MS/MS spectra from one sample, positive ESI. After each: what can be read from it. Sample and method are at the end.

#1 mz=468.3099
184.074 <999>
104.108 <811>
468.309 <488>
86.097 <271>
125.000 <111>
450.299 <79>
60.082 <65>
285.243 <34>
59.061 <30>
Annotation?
LPC 14:0, C22H46NO7P, [M+H]+; lysophosphatidylcholine by its class-specific fragments. Eluted at 174 s.
Peaks: 468.309: C22H47NO7P+ precursor | 450.299: C22H45NO6P+ (H2O lost) | 125.000: C2H6O4P+ | 104.108: C5H14NO+ | 86.097: C5H12N+ | 60.082: C3H10N+

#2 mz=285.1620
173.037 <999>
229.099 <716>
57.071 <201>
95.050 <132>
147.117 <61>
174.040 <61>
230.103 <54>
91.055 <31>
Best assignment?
C15H26O3P+; most likely C15H25O3P as [M+H]+. No structure assigned. Likely class: Benzene and substituted derivatives. (p = 0.98). Eluted at 175 s.
Chance of each structure for C15H25O3P [M+H]+: (2,4-ditert-butylphenoxy)-methylphosphinic acid, CC(C)(C)c1ccc(OP(C)(=O)O)c(C(C)(C)C)c1 32% | (2,4-ditert-butylphenyl) methyl hydrogen phosphite, COP(O)Oc1ccc(C(C)(C)C)cc1C(C)(C)C 18% | not listed 50%
Peaks: 229.099: C11H18O3P+ (C4H8 lost) | 173.037: C7H10O3P+ (C8H16 lost) | 147.117: C11H15+ (C4H11O3P lost) | 57.071: C4H9+

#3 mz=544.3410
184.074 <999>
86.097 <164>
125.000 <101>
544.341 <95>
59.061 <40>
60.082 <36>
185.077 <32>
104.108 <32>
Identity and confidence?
LPC 20:4, C28H50NO7P, [M+H]+; lysophosphatidylcholine by its class-specific fragments. Eluted at 176 s.
Peaks: 544.341: C28H51NO7P+ precursor | 125.000: C2H6O4P+ | 86.097: C5H12N+

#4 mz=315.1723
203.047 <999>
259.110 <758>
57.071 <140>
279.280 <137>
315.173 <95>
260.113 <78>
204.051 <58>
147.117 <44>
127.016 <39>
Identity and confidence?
C16H28O4P+; most likely C16H27O4P as [M+H]+. No structure assigned. Likely class: Organic phosphoric acids and derivatives. (p = 1.00). Eluted at 177 s.
Chance of each structure for C16H27O4P [M+H]+: COP(=O)(OC)Oc1ccc(C(C)(C)C)cc1C(C)(C)C (in silico) 19% | not listed 81%
Peaks: 315.173: C16H28O4P+ precursor | 259.110: C12H20O4P+ (C4H8 lost) | 203.047: C8H12O4P+ (C8H16 lost) | 147.117: C11H15+ (C5H13O4P lost) | 57.071: C4H9+

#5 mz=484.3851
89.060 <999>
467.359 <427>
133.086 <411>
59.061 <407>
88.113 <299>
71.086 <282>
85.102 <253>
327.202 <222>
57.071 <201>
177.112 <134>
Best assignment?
The ion is C24H54NO8+. Likely class: Organooxygen compounds. (p = 1.00). Eluted at 177 s.
Peaks: 467.359: C24H51O8+ (NH3 lost) | 327.202: C14H31O8+ (C10H23N lost) | 177.112: C8H17O4+ | 133.086: C6H13O3+ | 89.060: C4H9O2+ | 85.102: C6H13+ | 71.086: C5H11+ | 57.071: C4H9+

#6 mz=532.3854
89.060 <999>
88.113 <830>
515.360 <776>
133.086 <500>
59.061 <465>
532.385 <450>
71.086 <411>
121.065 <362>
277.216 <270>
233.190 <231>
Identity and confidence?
The ion is C28H54NO8+. Likely class: Benzene and substituted derivatives. (p = 0.99). Eluted at 179 s.
Peaks: 532.385: C28H54NO8+ precursor | 515.360: C28H51O8+ (NH3 lost) | 277.216: C18H29O2+ | 233.190: C16H25O+ | 121.065: C8H9O+ | 71.086: C5H11+

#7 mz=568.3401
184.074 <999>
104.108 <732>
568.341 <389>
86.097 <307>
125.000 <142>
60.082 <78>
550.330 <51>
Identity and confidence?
lysophosphatidylcholine; LPC 22:6; C30H50NO7P; [M+H]+. Eluted at 180 s.
Peaks: 568.341: C30H51NO7P+ precursor | 550.330: C30H49NO6P+ (H2O lost) | 125.000: C2H6O4P+ | 104.108: C5H14NO+ | 86.097: C5H12N+ | 60.082: C3H10N+

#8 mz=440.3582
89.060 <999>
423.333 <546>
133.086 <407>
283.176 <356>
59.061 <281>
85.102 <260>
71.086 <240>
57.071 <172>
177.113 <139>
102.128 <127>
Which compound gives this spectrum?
C22H50NO7+; most likely C22H46O7 as [M+NH4]+. No structure assigned. Likely class: Organooxygen compounds. (p = 0.94). Eluted at 180 s.
Chance of each structure for C22H46O7 [M+NH4]+: CCCCCCCCCCOCCOCCOCCOCCOCCOCCO 45% | CC(C)CCCCCCCOCCOCCOCCOCCOCCOCCO 6% | not listed 49%
Peaks: 423.333: C22H47O7+ (NH3 lost) | 283.176: C12H27O7+ (C10H23N lost) | 177.113: C8H17O4+ | 133.086: C6H13O3+ | 89.060: C4H9O2+ | 85.102: C6H13+ | 71.086: C5H11+ | 57.071: C4H9+

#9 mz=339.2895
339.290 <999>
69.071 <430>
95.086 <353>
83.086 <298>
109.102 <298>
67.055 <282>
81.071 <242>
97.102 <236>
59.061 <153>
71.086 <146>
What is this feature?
The ion is C21H39O3+. Likely class: Glycerolipids. (p = 1.00). Eluted at 181 s.
Peaks: 339.290: C21H39O3+ precursor | 109.102: C8H13+ | 97.102: C7H13+ | 95.086: C7H11+ | 83.086: C6H11+ | 81.071: C6H9+ | 71.086: C5H11+ | 69.071: C5H9+ | 67.055: C5H7+

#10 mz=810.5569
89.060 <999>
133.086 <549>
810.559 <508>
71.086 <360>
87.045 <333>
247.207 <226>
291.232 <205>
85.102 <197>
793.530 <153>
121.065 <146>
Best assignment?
C41H80NO14+; most likely C41H76O14 as [M+NH4]+. No structure assigned. Likely class: Phenol ethers. (p = 0.94). Eluted at 184 s.
Chance of each structure for C41H76O14 [M+NH4]+: CCCCCCCCCc1ccc(OCCOCCOCCOCCOCCOCCOCCOCCOCCOCCOCCOCCOCCO)cc1 46% | CCCCCCC(C)(C)c1ccc(OCCOCCOCCOCCOCCOCCOCCOCCOCCOCCOCCOCCOCCO)cc1 7% | CCC(C)CCC(CC)c1ccc(OCCOCCOCCOCCOCCOCCOCCOCCOCCOCCOCCOCCOCCO)cc1 5% | CCCCCC(C)(CC)c1ccc(OCCOCCOCCOCCOCCOCCOCCOCCOCCOCCOCCOCCOCCO)cc1 4% | not listed 38%
Peaks: 810.559: C41H80NO14+ precursor | 793.530: C41H77O14+ (NH3 lost) | 291.232: C19H31O2+ | 247.207: C17H27O+ | 133.086: C6H13O3+ | 121.065: C8H9O+ | 89.060: C4H9O2+ | 87.045: C4H7O2+ | 85.102: C6H13+ | 71.086: C5H11+

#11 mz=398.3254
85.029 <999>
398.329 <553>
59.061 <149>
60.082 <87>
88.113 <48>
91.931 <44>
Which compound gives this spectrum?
Lipid: CAR 16:1 (C23H43NO4, [M+H]+). Eluted at 185 s.
Peaks: 398.329: C23H44NO4+ precursor | 88.113: C5H14N+ | 85.029: C4H5O2+ | 60.082: C3H10N+

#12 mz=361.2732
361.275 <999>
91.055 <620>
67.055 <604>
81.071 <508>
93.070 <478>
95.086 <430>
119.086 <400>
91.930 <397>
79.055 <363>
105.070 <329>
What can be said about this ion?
Best ion formula, uncertain: C23H37O3+. (p = 0.80). Eluted at 186 s.
Peaks: 361.275: C23H37O3+ precursor | 119.086: C9H11+ | 105.070: C8H9+ | 95.086: C7H11+ | 93.070: C7H9+ | 91.055: C7H7+ | 81.071: C6H9+ | 79.055: C6H7+ | 67.055: C5H7+

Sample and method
Organism or sample type: Homo sapiens
Acquired on: Q-Exactive
Preparation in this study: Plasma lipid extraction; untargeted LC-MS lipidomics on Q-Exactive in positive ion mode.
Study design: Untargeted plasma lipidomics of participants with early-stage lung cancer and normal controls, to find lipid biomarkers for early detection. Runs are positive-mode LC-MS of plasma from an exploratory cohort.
Method: positive mode LC-MS, Q-Exactive
Clinical group: normal control
Material: plasma
Project: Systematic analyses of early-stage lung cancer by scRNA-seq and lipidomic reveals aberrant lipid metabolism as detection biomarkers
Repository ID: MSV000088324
